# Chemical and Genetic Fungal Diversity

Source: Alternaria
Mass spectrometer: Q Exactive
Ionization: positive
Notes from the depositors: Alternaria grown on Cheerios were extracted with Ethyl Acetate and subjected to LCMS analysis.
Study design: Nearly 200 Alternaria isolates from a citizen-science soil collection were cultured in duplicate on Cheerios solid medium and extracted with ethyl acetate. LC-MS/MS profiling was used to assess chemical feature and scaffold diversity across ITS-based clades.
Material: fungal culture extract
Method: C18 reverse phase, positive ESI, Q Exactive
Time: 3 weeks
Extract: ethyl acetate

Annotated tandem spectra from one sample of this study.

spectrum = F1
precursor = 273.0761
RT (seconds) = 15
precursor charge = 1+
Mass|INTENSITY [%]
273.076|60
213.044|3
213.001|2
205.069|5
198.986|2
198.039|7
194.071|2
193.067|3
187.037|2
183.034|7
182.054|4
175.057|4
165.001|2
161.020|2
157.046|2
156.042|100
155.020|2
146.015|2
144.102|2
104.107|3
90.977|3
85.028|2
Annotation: No confident match or formula.

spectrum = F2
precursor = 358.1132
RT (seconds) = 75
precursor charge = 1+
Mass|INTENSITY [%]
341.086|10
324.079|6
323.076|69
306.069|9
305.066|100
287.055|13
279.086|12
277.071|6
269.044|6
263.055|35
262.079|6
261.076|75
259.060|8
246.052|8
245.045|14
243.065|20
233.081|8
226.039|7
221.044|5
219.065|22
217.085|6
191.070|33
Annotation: Ion C15H20NO9+, likely [M+NH4]+ of C15H16O9; structure open. Estimated probability 0.99.
Peaks:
- m/z 191.070 C11H11O3+
- m/z 217.085 C13H13O3+
- m/z 219.065 C12H11O4+
- m/z 221.044 C11H9O5+
- m/z 233.081 C13H13O4+
- m/z 243.065 C14H11O4+
- m/z 245.045 C13H9O5+
- m/z 259.060 C14H11O5+
- m/z 261.076 C14H13O5+
- m/z 263.055 C13H11O6+
- m/z 269.044 C15H9O5+
- m/z 277.071 C14H13O6+
- m/z 279.086 C14H15O6+
- m/z 287.055 C15H11O6+
- m/z 305.066 C15H13O7+
- m/z 323.076 C15H15O8+
- m/z 341.086 C15H17O9+

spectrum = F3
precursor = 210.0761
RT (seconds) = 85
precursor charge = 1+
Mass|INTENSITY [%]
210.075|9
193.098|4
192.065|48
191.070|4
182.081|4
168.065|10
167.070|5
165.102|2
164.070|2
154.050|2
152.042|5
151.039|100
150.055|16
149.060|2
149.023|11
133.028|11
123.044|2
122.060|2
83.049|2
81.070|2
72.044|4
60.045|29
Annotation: Ion C10H12NO4+, likely [M+H]+ of C10H11NO4; structure open. Estimated probability 0.88.
Peaks:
- m/z 60.045 C2H6NO+
- m/z 133.028 C8H5O2+
- m/z 149.023 C8H5O3+
- m/z 150.055 C8H8NO2+
- m/z 151.039 C8H7O3+
- m/z 167.070 C9H11O3+
- m/z 168.065 C8H10NO3+
- m/z 192.065 C10H10NO3+
- m/z 210.075 precursor

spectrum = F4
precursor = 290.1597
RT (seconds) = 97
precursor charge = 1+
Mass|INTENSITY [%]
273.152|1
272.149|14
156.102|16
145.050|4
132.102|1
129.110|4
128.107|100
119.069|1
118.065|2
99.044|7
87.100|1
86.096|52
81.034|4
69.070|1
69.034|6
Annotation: Ion C13H24NO6+, likely [M+H]+ of C13H23NO6; structure open. Estimated probability 0.89.
Peaks:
- m/z 69.034 C4H5O+
- m/z 81.034 C5H5O+
- m/z 86.096 C5H12N+
- m/z 99.044 C5H7O2+
- m/z 128.107 C7H14NO+
- m/z 156.102 C8H14NO2+
- m/z 272.149 C13H22NO5+

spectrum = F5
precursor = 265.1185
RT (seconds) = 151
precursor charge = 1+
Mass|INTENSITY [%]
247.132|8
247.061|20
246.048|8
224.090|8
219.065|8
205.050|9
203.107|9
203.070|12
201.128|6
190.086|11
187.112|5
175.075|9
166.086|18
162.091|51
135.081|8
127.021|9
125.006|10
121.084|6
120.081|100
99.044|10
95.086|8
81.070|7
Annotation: Ion C13H17N2O4+, likely [M+H]+ of C13H16N2O4; structure open. Estimated probability 0.96.
Chance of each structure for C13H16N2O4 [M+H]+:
- 2-[[(2S)-2-acetamido-3-phenylpropanoyl]amino]acetic acid, CC(=O)NC(Cc1ccccc1)C(=O)NCC(=O)O, p=0.19
- 2-[(2-acetamidoacetyl)amino]-3-phenylpropanoic acid, CC(=O)NCC(=O)NC(Cc1ccccc1)C(=O)O, p=0.06
- not listed, p=0.75
Peaks:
- m/z 81.070 C6H9+
- m/z 95.086 C7H11+
- m/z 99.044 C5H7O2+
- m/z 120.081 C8H10N+
- m/z 135.081 C9H11O+
- m/z 162.091 C10H12NO+
- m/z 166.086 C9H12NO2+
- m/z 175.075 C11H11O2+
- m/z 190.086 C11H12NO2+
- m/z 203.070 C12H11O3+
- m/z 205.050 C11H9O4+
- m/z 219.065 C12H11O4+

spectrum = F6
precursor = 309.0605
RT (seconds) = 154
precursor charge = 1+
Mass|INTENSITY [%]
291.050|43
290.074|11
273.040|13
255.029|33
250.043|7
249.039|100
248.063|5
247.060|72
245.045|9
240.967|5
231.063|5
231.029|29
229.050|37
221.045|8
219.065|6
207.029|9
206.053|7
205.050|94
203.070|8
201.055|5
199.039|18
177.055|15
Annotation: Composition C14H13O8+; not identified further. Estimated probability 1.00.
Peaks:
- m/z 177.055 C10H9O3+
- m/z 199.039 C12H7O3+
- m/z 201.055 C12H9O3+
- m/z 203.070 C12H11O3+
- m/z 205.050 C11H9O4+
- m/z 207.029 C10H7O5+
- m/z 219.065 C12H11O4+
- m/z 221.045 C11H9O5+
- m/z 229.050 C13H9O4+
- m/z 231.029 C12H7O5+
- m/z 245.045 C13H9O5+
- m/z 247.060 C13H11O5+
- m/z 249.039 C12H9O6+
- m/z 273.040 C14H9O6+
- m/z 291.050 C14H11O7+

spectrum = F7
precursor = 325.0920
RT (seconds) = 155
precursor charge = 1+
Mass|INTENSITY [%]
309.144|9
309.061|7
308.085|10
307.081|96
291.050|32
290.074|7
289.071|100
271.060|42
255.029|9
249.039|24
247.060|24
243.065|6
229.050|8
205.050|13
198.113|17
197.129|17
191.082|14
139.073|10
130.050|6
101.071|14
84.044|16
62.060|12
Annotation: Ion C15H17O8+, likely [M+H]+ of C15H16O8; structure open. Estimated probability 0.94.
Peaks:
- m/z 205.050 C11H9O4+
- m/z 229.050 C13H9O4+
- m/z 243.065 C14H11O4+
- m/z 247.060 C13H11O5+
- m/z 249.039 C12H9O6+
- m/z 271.060 C15H11O5+
- m/z 289.071 C15H13O6+
- m/z 291.050 C14H11O7+
- m/z 307.081 C15H15O7+
- m/z 309.061 C14H13O8+

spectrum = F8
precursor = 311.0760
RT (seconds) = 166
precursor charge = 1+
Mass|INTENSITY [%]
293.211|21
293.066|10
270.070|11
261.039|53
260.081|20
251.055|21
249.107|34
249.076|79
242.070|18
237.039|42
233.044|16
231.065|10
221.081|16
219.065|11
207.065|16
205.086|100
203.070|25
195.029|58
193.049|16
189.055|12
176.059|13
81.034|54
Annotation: Ion C14H15O8+, likely [M+H]+ of C14H14O8; structure open. Estimated probability 0.94.
Peaks:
- m/z 81.034 C5H5O+
- m/z 189.055 C11H9O3+
- m/z 193.049 C10H9O4+
- m/z 195.029 C9H7O5+
- m/z 203.070 C12H11O3+
- m/z 205.086 C12H13O3+
- m/z 207.065 C11H11O4+
- m/z 219.065 C12H11O4+
- m/z 221.081 C12H13O4+
- m/z 231.065 C13H11O4+
- m/z 233.044 C12H9O5+
- m/z 237.039 C11H9O6+
- m/z 249.076 C13H13O5+
- m/z 251.055 C12H11O6+
- m/z 261.039 C13H9O6+
- m/z 293.066 C14H13O7+

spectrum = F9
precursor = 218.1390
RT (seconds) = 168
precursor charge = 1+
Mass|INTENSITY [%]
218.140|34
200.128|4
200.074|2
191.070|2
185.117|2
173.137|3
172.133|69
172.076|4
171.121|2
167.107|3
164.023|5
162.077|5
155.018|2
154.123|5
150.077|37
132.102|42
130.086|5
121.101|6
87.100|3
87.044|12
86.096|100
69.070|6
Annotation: Level 3: related to the [M+H]+ ion of 3-hydroxybutyroyl 2-aminopentanoic acid, CCCC(NC(=O)CC(C)O)C(=O)O, with +CH2 (+14.0157 Da). (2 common, 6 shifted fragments) Likely C10H19NO4, observed as [M+H]+. Most simply one more CH2 (methylated form or homolog), position undetermined. Treat the relationship as a lead only.
Peaks:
- m/z 86.096 C5H12N+
- m/z 87.044 C4H7O2+
- m/z 130.086 C6H12NO2+
- m/z 132.102 C6H14NO2+
- m/z 154.123 C9H16NO+
- m/z 172.133 C9H18NO2+
- m/z 200.128 C10H18NO3+
- m/z 218.140 precursor

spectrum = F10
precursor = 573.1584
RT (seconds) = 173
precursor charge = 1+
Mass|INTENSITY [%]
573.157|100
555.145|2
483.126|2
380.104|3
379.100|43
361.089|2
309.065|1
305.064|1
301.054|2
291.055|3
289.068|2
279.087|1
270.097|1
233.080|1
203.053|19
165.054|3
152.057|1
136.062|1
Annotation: Ion C26H30NaO13+, likely [M+Na]+ of C26H30O13; structure open. Estimated probability 0.93.
Chance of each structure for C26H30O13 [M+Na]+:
- C=C1C(O)CC2C(C(=O)O)=COC(OC3OC(CO)C(O)C(O)C3OC(=O)C=Cc3ccc(O)c(OC)c3)C12, p=0.04
- COc1cc(C2C(C(=O)O)C(C(=O)OCC3OC(O)C(O)C(O)C3O)C2c2ccc(O)c(OC)c2)ccc1O (in silico), p=0.04
- C=C1C(O)CC2C(C(=O)O)=COC(OC3OC(COC(=O)C=Cc4ccc(O)c(OC)c4)C(O)C(O)C3O)C12, p=0.04
- not listed, p=0.88
Peaks:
- m/z 165.054 C9H9O3+
- m/z 203.053 C6H12NaO6+
- m/z 289.068 C13H14NaO6+
- m/z 301.054 C10H14NaO9+
- m/z 379.100 C16H20NaO9+
- m/z 483.126 C23H24NaO10+
- m/z 573.157 precursor

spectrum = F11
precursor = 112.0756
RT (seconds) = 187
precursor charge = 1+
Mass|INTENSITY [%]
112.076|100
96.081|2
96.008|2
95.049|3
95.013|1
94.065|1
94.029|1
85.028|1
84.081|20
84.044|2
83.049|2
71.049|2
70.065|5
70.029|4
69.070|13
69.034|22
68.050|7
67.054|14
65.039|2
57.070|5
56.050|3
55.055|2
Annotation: Composition C6H10NO+; not identified further. Estimated probability 1.00.
Chance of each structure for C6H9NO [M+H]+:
- N-Vinyl-2-pyrrolidone, C=CN1CCCC1=O, p=0.13
- not listed, p=0.87
Peaks:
- m/z 55.055 C4H7+
- m/z 56.050 C3H6N+
- m/z 57.070 C4H9+
- m/z 65.039 C5H5+
- m/z 67.054 C5H7+
- m/z 68.050 C4H6N+
- m/z 69.034 C4H5O+
- m/z 69.070 C5H9+
- m/z 70.029 C3H4NO+
- m/z 70.065 C4H8N+
- m/z 71.049 C4H7O+
- m/z 83.049 C5H7O+
- m/z 84.044 C4H6NO+
- m/z 84.081 C5H10N+
- m/z 94.065 C6H8N+
- m/z 95.049 C6H7O+
- m/z 112.076 precursor

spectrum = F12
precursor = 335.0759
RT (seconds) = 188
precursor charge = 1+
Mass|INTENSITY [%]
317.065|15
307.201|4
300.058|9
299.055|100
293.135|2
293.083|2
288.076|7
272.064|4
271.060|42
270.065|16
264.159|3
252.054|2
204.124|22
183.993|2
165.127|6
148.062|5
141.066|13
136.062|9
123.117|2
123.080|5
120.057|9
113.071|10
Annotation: Ion C16H15O8+, likely [M+H]+ of C16H14O8; structure open. Estimated probability 0.96.
Peaks:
- m/z 123.080 C8H11O+
- m/z 271.060 C15H11O5+
- m/z 299.055 C16H11O6+
- m/z 317.065 C16H13O7+

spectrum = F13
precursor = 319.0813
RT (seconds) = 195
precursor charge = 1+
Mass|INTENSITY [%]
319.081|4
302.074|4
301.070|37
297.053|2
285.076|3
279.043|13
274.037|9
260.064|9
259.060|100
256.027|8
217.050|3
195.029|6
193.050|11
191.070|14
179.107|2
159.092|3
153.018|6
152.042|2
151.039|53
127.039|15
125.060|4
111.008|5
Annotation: Composition C16H15O7+; not identified further. Estimated probability 1.00.
Peaks:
- m/z 111.008 C5H3O3+
- m/z 127.039 C6H7O3+
- m/z 151.039 C8H7O3+
- m/z 153.018 C7H5O4+
- m/z 191.070 C11H11O3+
- m/z 193.050 C10H9O4+
- m/z 195.029 C9H7O5+
- m/z 259.060 C14H11O5+
- m/z 301.070 C16H13O6+
- m/z 319.081 precursor

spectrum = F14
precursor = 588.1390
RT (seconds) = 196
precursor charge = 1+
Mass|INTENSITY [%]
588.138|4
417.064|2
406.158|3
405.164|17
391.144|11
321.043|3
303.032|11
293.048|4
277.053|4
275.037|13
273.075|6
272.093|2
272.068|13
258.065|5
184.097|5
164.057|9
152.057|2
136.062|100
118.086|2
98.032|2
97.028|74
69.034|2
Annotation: Formula only (level 4): C23H19F2N9O8, [M+H]+.
Peaks:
- m/z 97.028 C5H5O2+
- m/z 136.062 C5H6N5+
- m/z 164.057 C6H6N5O+
- m/z 184.097 C9H14NO3+
- m/z 405.164 C22H19F2N6+
- m/z 588.138 precursor

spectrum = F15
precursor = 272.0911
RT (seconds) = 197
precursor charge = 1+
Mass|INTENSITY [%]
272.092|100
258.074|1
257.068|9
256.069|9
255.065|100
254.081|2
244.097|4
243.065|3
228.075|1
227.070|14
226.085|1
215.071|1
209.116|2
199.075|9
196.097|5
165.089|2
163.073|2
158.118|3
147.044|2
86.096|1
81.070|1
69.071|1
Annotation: Composition C15H14NO4+; not identified further. Estimated probability 1.00.
Peaks:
- m/z 199.075 C13H11O2+
- m/z 227.070 C14H11O3+
- m/z 255.065 C15H11O4+
- m/z 272.092 precursor

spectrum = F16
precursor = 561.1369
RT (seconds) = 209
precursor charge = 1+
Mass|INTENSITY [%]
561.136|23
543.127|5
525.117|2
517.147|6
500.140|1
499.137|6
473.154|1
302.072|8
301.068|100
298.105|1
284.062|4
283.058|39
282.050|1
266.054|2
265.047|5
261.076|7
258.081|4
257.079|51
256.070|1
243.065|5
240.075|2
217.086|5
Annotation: Composition C28H26NaO11+; not identified further. This ion alone may not settle the call. Estimated probability 0.91.
Peaks:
- m/z 217.086 C13H13O3+
- m/z 243.065 C14H11O4+
- m/z 257.079 C13H14NaO4+
- m/z 261.076 C14H13O5+
- m/z 265.047 C14H10NaO4+
- m/z 283.058 C14H12NaO5+
- m/z 301.068 C14H14NaO6+
- m/z 499.137 C27H24NaO8+
- m/z 517.147 C27H26NaO9+
- m/z 543.127 C28H24NaO10+
- m/z 561.136 precursor

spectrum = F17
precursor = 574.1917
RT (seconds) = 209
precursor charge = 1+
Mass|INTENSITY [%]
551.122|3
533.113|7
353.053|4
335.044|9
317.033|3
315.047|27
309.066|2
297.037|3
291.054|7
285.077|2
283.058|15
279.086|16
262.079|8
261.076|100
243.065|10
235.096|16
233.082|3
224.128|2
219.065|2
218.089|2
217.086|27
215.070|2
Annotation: Composition C28H32NO12+; not identified further. This ion alone may not settle the call. Estimated probability 0.95.
Peaks:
- m/z 217.086 C13H13O3+
- m/z 235.096 C13H15O4+
- m/z 243.065 C14H11O4+
- m/z 261.076 C14H13O5+
- m/z 279.086 C14H15O6+

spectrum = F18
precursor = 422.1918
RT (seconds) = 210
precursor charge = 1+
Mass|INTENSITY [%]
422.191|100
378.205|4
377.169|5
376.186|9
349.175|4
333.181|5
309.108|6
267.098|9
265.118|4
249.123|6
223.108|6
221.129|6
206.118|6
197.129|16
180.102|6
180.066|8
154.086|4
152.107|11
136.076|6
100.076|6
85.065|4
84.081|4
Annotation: Composition C20H28N3O7+; not identified further. Estimated probability 0.97.
Peaks:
- m/z 84.081 C5H10N+
- m/z 85.065 C5H9O+
- m/z 100.076 C5H10NO+
- m/z 136.076 C8H10NO+
- m/z 152.107 C9H14NO+
- m/z 154.086 C8H12NO2+
- m/z 180.066 C9H10NO3+
- m/z 180.102 C10H14NO2+
- m/z 197.129 C10H17N2O2+
- m/z 206.118 C12H16NO2+
- m/z 221.129 C12H17N2O2+
- m/z 223.108 C11H15N2O3+
- m/z 249.123 C13H17N2O3+
- m/z 265.118 C13H17N2O4+
- m/z 267.098 C12H15N2O5+
- m/z 309.108 C14H17N2O6+
- m/z 333.181 C18H25N2O4+
- m/z 349.175 C18H25N2O5+
- m/z 376.186 C19H26N3O5+
- m/z 422.191 precursor

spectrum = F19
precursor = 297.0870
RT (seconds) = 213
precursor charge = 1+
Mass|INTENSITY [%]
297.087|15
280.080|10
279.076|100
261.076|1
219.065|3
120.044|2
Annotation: Ion C16H13N2O4+, likely [M+H]+ of C16H12N2O4; structure open. Estimated probability 0.76.
Chance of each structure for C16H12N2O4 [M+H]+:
- 3-hydroxy-3-(3-hydroxy-2-oxo-1H-indol-3-yl)-1H-indol-2-one, O=C1Nc2ccccc2C1(O)C1(O)C(=O)Nc2ccccc21, p=0.13
- not listed, p=0.87
Peaks:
- m/z 279.076 C16H11N2O3+
- m/z 297.087 precursor

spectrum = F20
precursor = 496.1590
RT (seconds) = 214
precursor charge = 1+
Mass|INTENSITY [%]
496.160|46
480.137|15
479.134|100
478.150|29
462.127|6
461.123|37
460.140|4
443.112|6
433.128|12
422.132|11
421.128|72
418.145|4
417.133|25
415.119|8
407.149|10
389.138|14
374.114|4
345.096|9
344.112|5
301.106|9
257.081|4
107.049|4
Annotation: Composition C26H26NO9+; not identified further. Estimated probability 0.93.
Peaks:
- m/z 107.049 C7H7O+
- m/z 301.106 C17H17O5+
- m/z 344.112 C18H18NO6+
- m/z 345.096 C18H17O7+
- m/z 389.138 C24H21O5+
- m/z 407.149 C24H23O6+
- m/z 415.119 C25H19O6+
- m/z 417.133 C25H21O6+
- m/z 421.128 C24H21O7+
- m/z 433.128 C25H21O7+
- m/z 443.112 C26H19O7+
- m/z 461.123 C26H21O8+
- m/z 478.150 C26H24NO8+
- m/z 479.134 C26H23O9+
- m/z 496.160 precursor
